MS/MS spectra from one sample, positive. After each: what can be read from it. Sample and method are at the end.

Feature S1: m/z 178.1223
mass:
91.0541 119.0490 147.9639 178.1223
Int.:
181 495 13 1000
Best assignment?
The ion is C11H16NO+. Estimated probability 0.98. tR 2.8 min.
Peaks:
- 91.0541: C7H7+ (C4H9NO lost)
- 119.0490: C8H7O+ (C3H9N lost)
- 178.1223: precursor

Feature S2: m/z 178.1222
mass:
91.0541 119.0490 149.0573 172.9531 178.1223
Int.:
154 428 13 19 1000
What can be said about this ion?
The ion is C11H16NO+. Estimated probability 1.00. tR 2.9 min.
Peaks:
- 91.0541: C7H7+ (C4H9NO lost)
- 119.0490: C8H7O+ (C3H9N lost)
- 178.1223: precursor
Structure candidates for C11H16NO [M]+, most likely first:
- (2-formylphenyl)methyl-trimethylazanium, C[N+](C)(C)Cc1ccccc1C=O 25%
- [(E)-2-(4-hydroxyphenyl)ethenyl]-trimethylazanium, C[N+](C)(C)C=Cc1ccc(O)cc1 6%
- trimethyl(phenacyl)azanium, C[N+](C)(C)CC(=O)c1ccccc1 5%
- trimethyl-(4-methylbenzoyl)azanium, Cc1ccc(C(=O)[N+](C)(C)C)cc1 4%
- not listed 60%

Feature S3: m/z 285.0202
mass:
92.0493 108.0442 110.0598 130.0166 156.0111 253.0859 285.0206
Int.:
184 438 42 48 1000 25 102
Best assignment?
Neutral formula C10H9ClN4O2S ([M+H]+); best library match Sulfachloropyridazine, SMILES Nc1ccc(S(=O)(=O)Nc2ccc(Cl)nn2)cc1. Class: Benzenoids > Benzene and substituted derivatives. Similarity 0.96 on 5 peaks. tR 3.0 min.
Peaks:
- 92.0493: C6H6N+ from *c1ccc(N)cc1
- 108.0442: C6H6NO+
- 110.0598: C6H8NO+
- 130.0166: C4H5ClN3+ from *Nc1ccc(Cl)nn1
- 156.0111: C6H6NO2S+ from *S(=O)(=O)c1ccc(N)cc1
- 285.0206: precursor

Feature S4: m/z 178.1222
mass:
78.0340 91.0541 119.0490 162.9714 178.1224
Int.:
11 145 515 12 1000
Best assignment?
The ion is C11H16NO+. Estimated probability 1.00. tR 3.0 min.
Peaks:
- 91.0541: C7H7+ (C4H9NO lost)
- 119.0490: C8H7O+ (C3H9N lost)
- 178.1224: precursor

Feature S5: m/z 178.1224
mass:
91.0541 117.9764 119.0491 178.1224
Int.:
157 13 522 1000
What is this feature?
The ion is C11H16NO+. Estimated probability 0.99. tR 3.1 min.
Peaks:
- 91.0541: C7H7+ (C4H9NO lost)
- 119.0491: C8H7O+ (C3H9N lost)
- 178.1224: precursor

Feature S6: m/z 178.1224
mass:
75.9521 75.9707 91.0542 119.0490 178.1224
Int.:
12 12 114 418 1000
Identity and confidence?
The ion is C11H16NO+. Estimated probability 1.00. tR 3.2 min.
Peaks:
- 91.0542: C7H7+ (C4H9NO lost)
- 119.0490: C8H7O+ (C3H9N lost)
- 178.1224: precursor

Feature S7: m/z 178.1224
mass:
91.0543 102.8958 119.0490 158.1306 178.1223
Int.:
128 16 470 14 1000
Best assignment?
The ion is C11H16NO+. Estimated probability 1.00. tR 3.3 min.
Peaks:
- 91.0543: C7H7+ (C4H9NO lost)
- 119.0490: C8H7O+ (C3H9N lost)
- 178.1223: precursor

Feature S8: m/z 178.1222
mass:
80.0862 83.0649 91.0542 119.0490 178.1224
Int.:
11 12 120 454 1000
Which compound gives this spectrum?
The ion is C11H16NO+. Estimated probability 1.00. tR 3.4 min.
Peaks:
- 91.0542: C7H7+ (C4H9NO lost)
- 119.0490: C8H7O+ (C3H9N lost)
- 178.1224: precursor

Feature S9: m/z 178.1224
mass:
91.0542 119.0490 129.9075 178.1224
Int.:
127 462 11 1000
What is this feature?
The ion is C11H16NO+. Estimated probability 0.98. tR 3.5 min.
Peaks:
- 91.0542: C7H7+ (C4H9NO lost)
- 119.0490: C8H7O+ (C3H9N lost)
- 178.1224: precursor

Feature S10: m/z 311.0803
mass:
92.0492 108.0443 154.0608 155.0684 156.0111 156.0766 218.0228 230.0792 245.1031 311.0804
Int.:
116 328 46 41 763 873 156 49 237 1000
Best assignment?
Putatively Sulfadimethoxine (C12H14N4O4S, [M+H]+): c1(S(=O)(=O)Nc2cc(OC)nc(OC)n2)ccc(N)cc1. Class: Benzenoids > Benzene and substituted derivatives. tR 3.5 min.
Peaks:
- 92.0492: C6H6N+ from *c1ccc(N)cc1
- 108.0443: C6H6NO+
- 154.0608: C6H8N3O2+ from *Nc1cc(OC)nc(OC)n1
- 156.0111: C6H6NO2S+ from *S(=O)(=O)c1ccc(N)cc1
- 156.0766: C6H10N3O2+ from *Nc1cc(OC)nc(OC)n1
- 218.0228: C6H8N3O4S+ from *S(=O)(=O)Nc1cc(OC)nc(OC)n1
- 245.1031: C12H13N4O2+ (H2O2S lost)
- 311.0804: precursor

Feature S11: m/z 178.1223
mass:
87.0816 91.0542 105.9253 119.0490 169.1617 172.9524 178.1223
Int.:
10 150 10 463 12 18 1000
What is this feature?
The ion is C11H16NO+. Estimated probability 1.00. tR 3.7 min.
Peaks:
- 91.0542: C7H7+ (C4H9NO lost)
- 119.0490: C8H7O+ (C3H9N lost)
- 178.1223: precursor

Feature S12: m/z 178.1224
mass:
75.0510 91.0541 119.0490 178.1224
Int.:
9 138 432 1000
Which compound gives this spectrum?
The ion is C11H16NO+. Estimated probability 0.99. tR 3.8 min.
Peaks:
- 91.0541: C7H7+ (C4H9NO lost)
- 119.0490: C8H7O+ (C3H9N lost)
- 178.1224: precursor

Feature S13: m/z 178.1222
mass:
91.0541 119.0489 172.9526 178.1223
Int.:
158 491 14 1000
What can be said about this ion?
The ion is C11H16NO+. Estimated probability 1.00. tR 3.9 min.
Peaks:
- 91.0541: C7H7+ (C4H9NO lost)
- 119.0489: C8H7O+ (C3H9N lost)
- 178.1223: precursor
Structure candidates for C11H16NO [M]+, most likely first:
- (2-formylphenyl)methyl-trimethylazanium, C[N+](C)(C)Cc1ccccc1C=O 25%
- [(E)-2-(4-hydroxyphenyl)ethenyl]-trimethylazanium, C[N+](C)(C)C=Cc1ccc(O)cc1 6%
- trimethyl(phenacyl)azanium, C[N+](C)(C)CC(=O)c1ccccc1 5%
- trimethyl-(4-methylbenzoyl)azanium, Cc1ccc(C(=O)[N+](C)(C)C)cc1 4%
- not listed 60%

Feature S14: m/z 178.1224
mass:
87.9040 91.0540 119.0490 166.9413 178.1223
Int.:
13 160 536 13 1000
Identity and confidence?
The ion is C11H16NO+. Estimated probability 1.00. tR 4.0 min.
Peaks:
- 91.0540: C7H7+ (C4H9NO lost)
- 119.0490: C8H7O+ (C3H9N lost)
- 178.1223: precursor

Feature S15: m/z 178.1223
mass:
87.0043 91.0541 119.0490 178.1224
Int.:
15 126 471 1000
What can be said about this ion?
The ion is C11H16NO+. Estimated probability 0.98. tR 4.1 min.
Peaks:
- 91.0541: C7H7+ (C4H9NO lost)
- 119.0490: C8H7O+ (C3H9N lost)
- 178.1224: precursor

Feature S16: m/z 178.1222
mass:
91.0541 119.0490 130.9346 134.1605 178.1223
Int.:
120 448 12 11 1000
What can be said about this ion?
The ion is C11H16NO+. Estimated probability 1.00. tR 4.2 min.
Peaks:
- 91.0541: C7H7+ (C4H9NO lost)
- 119.0490: C8H7O+ (C3H9N lost)
- 178.1223: precursor

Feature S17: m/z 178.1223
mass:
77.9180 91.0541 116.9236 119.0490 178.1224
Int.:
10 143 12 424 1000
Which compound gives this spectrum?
The ion is C11H16NO+. Estimated probability 1.00. tR 4.4 min.
Peaks:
- 91.0541: C7H7+ (C4H9NO lost)
- 119.0490: C8H7O+ (C3H9N lost)
- 178.1224: precursor

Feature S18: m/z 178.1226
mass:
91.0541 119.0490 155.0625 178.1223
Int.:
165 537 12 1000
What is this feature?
The ion is C11H16NO+. Estimated probability 1.00. tR 4.5 min.
Peaks:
- 91.0541: C7H7+ (C4H9NO lost)
- 119.0490: C8H7O+ (C3H9N lost)
- 178.1223: precursor

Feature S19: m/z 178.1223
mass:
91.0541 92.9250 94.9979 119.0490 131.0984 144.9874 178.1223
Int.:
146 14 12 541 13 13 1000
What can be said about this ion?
The ion is C11H16NO+. Estimated probability 1.00. tR 4.6 min.
Peaks:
- 91.0541: C7H7+ (C4H9NO lost)
- 119.0490: C8H7O+ (C3H9N lost)
- 178.1223: precursor

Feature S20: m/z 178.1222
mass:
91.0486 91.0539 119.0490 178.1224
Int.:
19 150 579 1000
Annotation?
The ion is C11H16NO+. Estimated probability 0.98. tR 4.7 min.
Peaks:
- 91.0539: C7H7+ (C4H9NO lost)
- 119.0490: C8H7O+ (C3H9N lost)
- 178.1224: precursor

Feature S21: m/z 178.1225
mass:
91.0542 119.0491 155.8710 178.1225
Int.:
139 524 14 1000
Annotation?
The ion is C11H16NO+. Estimated probability 0.99. tR 4.9 min.
Peaks:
- 91.0542: C7H7+ (C4H9NO lost)
- 119.0491: C8H7O+ (C3H9N lost)
- 178.1225: precursor

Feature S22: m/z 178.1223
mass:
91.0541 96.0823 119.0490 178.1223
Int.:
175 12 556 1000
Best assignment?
The ion is C11H16NO+. Estimated probability 0.98. tR 5.0 min.
Peaks:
- 91.0541: C7H7+ (C4H9NO lost)
- 119.0490: C8H7O+ (C3H9N lost)
- 178.1223: precursor

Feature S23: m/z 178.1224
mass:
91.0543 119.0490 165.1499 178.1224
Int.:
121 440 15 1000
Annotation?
The ion is C11H16NO+. Estimated probability 0.99. tR 5.0 min.
Peaks:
- 91.0543: C7H7+ (C4H9NO lost)
- 119.0490: C8H7O+ (C3H9N lost)
- 178.1224: precursor

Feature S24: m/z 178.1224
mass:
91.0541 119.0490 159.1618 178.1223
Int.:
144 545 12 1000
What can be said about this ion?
The ion is C11H16NO+. Estimated probability 0.99. tR 5.6 min.
Peaks:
- 91.0541: C7H7+ (C4H9NO lost)
- 119.0490: C8H7O+ (C3H9N lost)
- 178.1223: precursor

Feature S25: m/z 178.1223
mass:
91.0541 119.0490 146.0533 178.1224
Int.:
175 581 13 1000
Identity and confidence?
The ion is C11H16NO+. Estimated probability 0.98. tR 5.7 min.
Peaks:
- 91.0541: C7H7+ (C4H9NO lost)
- 119.0490: C8H7O+ (C3H9N lost)
- 178.1224: precursor

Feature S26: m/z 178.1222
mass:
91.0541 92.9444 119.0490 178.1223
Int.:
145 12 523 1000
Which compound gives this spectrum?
The ion is C11H16NO+. Estimated probability 0.98. tR 5.8 min.
Peaks:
- 91.0541: C7H7+ (C4H9NO lost)
- 119.0490: C8H7O+ (C3H9N lost)
- 178.1223: precursor

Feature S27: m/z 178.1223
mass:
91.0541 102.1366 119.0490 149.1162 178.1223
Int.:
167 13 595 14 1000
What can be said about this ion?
The ion is C11H16NO+. Estimated probability 1.00. tR 5.9 min.
Peaks:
- 91.0541: C7H7+ (C4H9NO lost)
- 119.0490: C8H7O+ (C3H9N lost)
- 178.1223: precursor

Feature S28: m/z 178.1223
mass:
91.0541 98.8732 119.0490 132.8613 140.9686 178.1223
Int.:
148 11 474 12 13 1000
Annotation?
The ion is C11H16NO+. Estimated probability 1.00. tR 6.0 min.
Peaks:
- 91.0541: C7H7+ (C4H9NO lost)
- 119.0490: C8H7O+ (C3H9N lost)
- 178.1223: precursor

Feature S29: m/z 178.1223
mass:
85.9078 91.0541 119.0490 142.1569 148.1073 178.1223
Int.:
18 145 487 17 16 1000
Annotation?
The ion is C11H16NO+. Estimated probability 1.00. tR 6.2 min.
Peaks:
- 91.0541: C7H7+ (C4H9NO lost)
- 119.0490: C8H7O+ (C3H9N lost)
- 178.1223: precursor

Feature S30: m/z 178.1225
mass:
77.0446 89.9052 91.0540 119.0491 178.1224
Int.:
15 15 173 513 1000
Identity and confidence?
The ion is C11H16NO+. Estimated probability 1.00. tR 6.6 min.
Peaks:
- 91.0540: C7H7+ (C4H9NO lost)
- 119.0491: C8H7O+ (C3H9N lost)
- 178.1224: precursor

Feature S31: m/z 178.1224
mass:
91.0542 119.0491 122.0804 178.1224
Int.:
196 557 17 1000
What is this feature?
The ion is C11H16NO+. Estimated probability 0.98. tR 6.7 min.
Peaks:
- 91.0542: C7H7+ (C4H9NO lost)
- 119.0491: C8H7O+ (C3H9N lost)
- 178.1224: precursor

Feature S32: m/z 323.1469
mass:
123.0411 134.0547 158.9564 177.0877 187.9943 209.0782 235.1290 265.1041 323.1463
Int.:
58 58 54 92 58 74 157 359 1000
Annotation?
Likely formula C15H24O6 ([M+Na]+, ion C15H24NaO6+). Estimated probability 0.96. tR 7.5 min.
Peaks:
- 123.0411: C5H8NaO2+
- 177.0877: C9H14NaO2+
- 209.0782: C9H14NaO4+
- 235.1290: C12H20NaO3+ (C3H4O3 lost)
- 265.1041: C12H18NaO5+ (C3H6O lost)
- 323.1463: precursor

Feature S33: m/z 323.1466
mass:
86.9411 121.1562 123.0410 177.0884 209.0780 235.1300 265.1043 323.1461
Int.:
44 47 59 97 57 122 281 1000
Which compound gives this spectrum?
Likely formula C15H24O6 ([M+Na]+, ion C15H24NaO6+). Estimated probability 0.97. tR 7.8 min.
Peaks:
- 123.0410: C5H8NaO2+
- 177.0884: C9H14NaO2+
- 209.0780: C9H14NaO4+
- 235.1300: C12H20NaO3+ (C3H4O3 lost)
- 265.1043: C12H18NaO5+ (C3H6O lost)
- 323.1461: precursor

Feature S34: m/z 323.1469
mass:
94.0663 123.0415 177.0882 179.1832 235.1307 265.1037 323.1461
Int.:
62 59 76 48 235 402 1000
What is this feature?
Likely formula C15H24O6 ([M+Na]+, ion C15H24NaO6+). Estimated probability 0.97. tR 8.0 min.
Peaks:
- 123.0415: C5H8NaO2+
- 177.0882: C9H14NaO2+
- 235.1307: C12H20NaO3+ (C3H4O3 lost)
- 265.1037: C12H18NaO5+ (C3H6O lost)
- 323.1461: precursor

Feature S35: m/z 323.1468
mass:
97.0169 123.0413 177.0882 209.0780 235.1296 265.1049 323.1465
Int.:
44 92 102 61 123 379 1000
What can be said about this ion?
Likely formula C15H24O6 ([M+Na]+, ion C15H24NaO6+). Estimated probability 0.98. tR 8.0 min.
Peaks:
- 123.0413: C5H8NaO2+
- 177.0882: C9H14NaO2+
- 209.0780: C9H14NaO4+
- 235.1296: C12H20NaO3+ (C3H4O3 lost)
- 265.1049: C12H18NaO5+ (C3H6O lost)
- 323.1465: precursor

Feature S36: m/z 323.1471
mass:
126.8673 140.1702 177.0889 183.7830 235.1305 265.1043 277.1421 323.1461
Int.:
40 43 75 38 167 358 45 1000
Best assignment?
Likely formula C15H24O6 ([M+Na]+, ion C15H24NaO6+). Estimated probability 0.95. tR 8.1 min.
Peaks:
- 177.0889: C9H14NaO2+
- 235.1305: C12H20NaO3+ (C3H4O3 lost)
- 265.1043: C12H18NaO5+ (C3H6O lost)
- 277.1421: C14H22NaO4+ (CH2O2 lost)
- 323.1461: precursor

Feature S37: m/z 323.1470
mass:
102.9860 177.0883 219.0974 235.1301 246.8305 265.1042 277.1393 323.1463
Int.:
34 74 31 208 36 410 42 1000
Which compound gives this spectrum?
Likely formula C15H24O6 ([M+Na]+, ion C15H24NaO6+). Estimated probability 0.97. tR 8.2 min.
Peaks:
- 177.0883: C9H14NaO2+
- 235.1301: C12H20NaO3+ (C3H4O3 lost)
- 265.1042: C12H18NaO5+ (C3H6O lost)
- 277.1393: C14H22NaO4+ (CH2O2 lost)
- 323.1463: precursor

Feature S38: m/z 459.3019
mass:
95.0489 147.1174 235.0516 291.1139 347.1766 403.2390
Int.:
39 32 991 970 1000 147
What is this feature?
Likely formula C28H43O3P ([M+H]+, ion C28H44O3P+). Likely class: Benzene and substituted derivatives. Estimated probability 0.90. tR 8.4 min.
Peaks:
- 235.0516: C12H12O3P+
- 291.1139: C16H20O3P+
- 347.1766: C20H28O3P+
- 403.2390: C24H36O3P+ (C4H8 lost)
Structure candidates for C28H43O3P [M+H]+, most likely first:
- bis(2,4-ditert-butylphenyl) hydrogen phosphite, CC(C)(C)c1ccc(OP(O)Oc2ccc(C(C)(C)C)cc2C(C)(C)C)c(C(C)(C)C)c1 49%
- bis(3,5-ditert-butylphenyl) hydrogen phosphite, CC(C)(C)c1cc(OP(O)Oc2cc(C(C)(C)C)cc(C(C)(C)C)c2)cc(C(C)(C)C)c1 3%
- bis(3,4-ditert-butylphenyl) hydrogen phosphite, CC(C)(C)c1ccc(OP(O)Oc2ccc(C(C)(C)C)c(C(C)(C)C)c2)cc1C(C)(C)C 3%
- not listed 45%

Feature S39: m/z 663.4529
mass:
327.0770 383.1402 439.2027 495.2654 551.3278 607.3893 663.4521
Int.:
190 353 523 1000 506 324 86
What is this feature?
Level 2: Tris(2,4-di-tert-butylphenyl)phosphate | C42H63O4P | [M+H]+ | CC(C)(C)c1ccc(OP(=O)(Oc2ccc(C(C)(C)C)cc2C(C)(C)C)Oc2ccc(C(C)(C)C)cc2C(C)(C)C)c(C(C)(C)C)c1. Compound class: Organic acids and derivatives / Organic phosphoric acids and derivatives. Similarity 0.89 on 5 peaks. tR 8.7 min.
Peaks:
- 383.1402: C22H24O4P+
- 439.2027: C26H32O4P+
- 495.2654: C30H40O4P+
- 551.3278: C34H48O4P+
- 607.3893: C38H56O4P+ (C4H8 lost)
- 663.4521: precursor

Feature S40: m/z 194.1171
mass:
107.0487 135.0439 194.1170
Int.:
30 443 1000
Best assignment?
The ion is C11H16NO2+. Estimated probability 0.99. tR 9.7 min.
Peaks:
- 107.0487: C7H7O+ (C4H9NO lost)
- 135.0439: C8H7O2+ (C3H9N lost)
- 194.1170: precursor

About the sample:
MS platform: Q Exactive
Run details: run type: blank
Title: Homechem LCMS data
Accession: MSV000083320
